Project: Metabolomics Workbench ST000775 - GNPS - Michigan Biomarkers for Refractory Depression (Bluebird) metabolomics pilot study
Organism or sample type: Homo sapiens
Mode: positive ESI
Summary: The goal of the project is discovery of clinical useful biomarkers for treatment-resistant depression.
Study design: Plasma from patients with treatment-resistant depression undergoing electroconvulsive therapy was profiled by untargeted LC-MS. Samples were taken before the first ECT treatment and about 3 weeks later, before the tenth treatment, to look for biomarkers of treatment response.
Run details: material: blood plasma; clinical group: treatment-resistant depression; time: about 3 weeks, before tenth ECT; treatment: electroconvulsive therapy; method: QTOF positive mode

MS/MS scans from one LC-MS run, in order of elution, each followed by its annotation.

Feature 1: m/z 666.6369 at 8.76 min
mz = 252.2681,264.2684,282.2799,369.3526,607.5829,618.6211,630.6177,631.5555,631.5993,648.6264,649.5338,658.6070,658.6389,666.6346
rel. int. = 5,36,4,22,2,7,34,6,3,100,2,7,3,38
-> [M+H]+ of Cer 42:1;O3, C42H83NO4. Estimated probability 0.98.
Annotated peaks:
m/z 666.6346 precursor
m/z 648.6264 C42H82NO3+
m/z 630.6177 C42H80NO2+
m/z 618.6211 C41H80NO2+
m/z 282.2799 C18H36NO+
m/z 264.2684 C18H34N+
m/z 252.2681 C17H34N+

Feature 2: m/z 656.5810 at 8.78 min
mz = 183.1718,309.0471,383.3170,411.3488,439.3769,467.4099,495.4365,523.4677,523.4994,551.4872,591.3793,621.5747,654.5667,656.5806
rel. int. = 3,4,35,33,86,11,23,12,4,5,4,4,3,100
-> [M+NH4]+ of TG 36:0, C39H74O6 (rule-based lipid annotation).
Annotated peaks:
m/z 656.5806 precursor
m/z 467.4099 C29H55O4+
m/z 439.3769 C27H51O4+
m/z 411.3488 C25H47O4+
m/z 383.3170 C23H43O4+

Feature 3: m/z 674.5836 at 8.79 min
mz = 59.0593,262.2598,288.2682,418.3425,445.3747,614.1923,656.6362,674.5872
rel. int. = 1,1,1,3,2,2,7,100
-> Unknown.

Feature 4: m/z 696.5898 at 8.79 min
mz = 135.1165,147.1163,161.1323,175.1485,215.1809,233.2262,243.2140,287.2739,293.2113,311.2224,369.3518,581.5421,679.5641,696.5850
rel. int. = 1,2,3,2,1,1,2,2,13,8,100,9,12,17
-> C45H78NO4+; most likely C45H74O4 as [M+NH4]+. No structure assigned. Likely class: Steroids and steroid derivatives. Estimated probability 0.99.
Annotated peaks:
m/z 679.5641 C45H75O4+
m/z 369.3518 C27H45+
m/z 311.2224 C18H31O4+
m/z 293.2113 C18H29O3+

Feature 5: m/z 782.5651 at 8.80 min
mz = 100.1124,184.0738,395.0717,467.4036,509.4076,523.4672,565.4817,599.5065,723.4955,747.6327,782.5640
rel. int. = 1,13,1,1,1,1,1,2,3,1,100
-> Ion formula C42H82NNaO8P+; adduct and structure open. Estimated probability 1.00.
Annotated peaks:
m/z 782.5640 precursor
m/z 723.4955 C39H73NaO8P+
m/z 599.5065 C39H67O4+
m/z 100.1124 C6H14N+

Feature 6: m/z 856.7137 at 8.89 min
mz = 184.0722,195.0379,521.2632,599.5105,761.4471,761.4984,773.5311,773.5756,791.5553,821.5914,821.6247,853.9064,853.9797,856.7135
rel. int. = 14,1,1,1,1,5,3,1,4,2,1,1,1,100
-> ether phosphatidylcholine; PC O-42:2; C50H98NO7P; [M+H]+.

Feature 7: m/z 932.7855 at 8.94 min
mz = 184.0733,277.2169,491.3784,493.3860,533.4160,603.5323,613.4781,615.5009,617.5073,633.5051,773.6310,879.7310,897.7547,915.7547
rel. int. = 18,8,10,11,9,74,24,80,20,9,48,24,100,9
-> Tentative composition C57H106NO8+.
Annotated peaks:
m/z 897.7547 C57H101O7+
m/z 773.6310 C48H85O7+
m/z 615.5009 C39H67O5+
m/z 493.3860 C37H49+
m/z 491.3784 C33H49NO2+•
m/z 277.2169 C18H29O2+
m/z 184.0733 C9H12O4+•

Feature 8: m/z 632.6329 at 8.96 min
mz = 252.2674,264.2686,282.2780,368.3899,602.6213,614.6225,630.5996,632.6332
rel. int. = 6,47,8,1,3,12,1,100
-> Ion formula C42H82NO2+; adduct and structure open. Estimated probability 1.00.
Annotated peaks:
m/z 632.6332 precursor
m/z 614.6225 C42H80NO+
m/z 602.6213 C41H80NO+
m/z 282.2780 C18H36NO+
m/z 264.2686 C18H34N+
